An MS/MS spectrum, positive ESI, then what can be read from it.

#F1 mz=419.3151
(81.0704 0.193) C6H9+
(83.0861 0.146) C6H11+
(93.0704 0.086) C7H9+
(95.0859 0.348) C7H11+
(97.0651 0.091) C6H9O+
(97.1015 0.107) C7H13+
(105.0702 0.111) C8H9+
(107.0860 0.178) C8H11+
(109.0653 0.148) C7H9O+
(109.1014 0.321) C8H13+
(111.0443 0.082) C6H7O2+
(119.0857 0.131) C9H11+
(121.1012 0.173) C9H13+
(123.0805 0.308)
(123.1174 0.172) C9H15+
(129.0546 0.127) C6H9O3+
(133.1014 0.121) C10H13+
(135.1171 0.116) C10H15+
(137.1324 0.079) C10H17+
(143.0701 0.268) C7H11O3+
(145.1011 0.112) C11H13+
(147.1171 0.080) C11H15+
(149.1330 0.076) C11H17+
(151.1481 0.081) C11H19+
(155.0714 0.070) C8H11O3+
(159.1172 0.099) C12H15+
(161.1330 0.081) C12H17+
(163.1480 0.094) C12H19+
(169.0859 0.821) C9H13O3+
(187.1478 0.088) C14H19+
(189.1640 0.069) C14H21+
(373.3107 0.087) C25H41O2+ (CH2O2 lost)
(375.2891 1.000) C24H39O3+ (C2H4O lost)
(383.2938 0.124)
(401.3041 0.116)
(419.3199 0.342) C26H43O4+ precursor
Annotation: Composition C26H43O4+; not identified further. It comes off at 663 s.

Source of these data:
Mass spectrometer: Q Exactive
Run type: blank
Study: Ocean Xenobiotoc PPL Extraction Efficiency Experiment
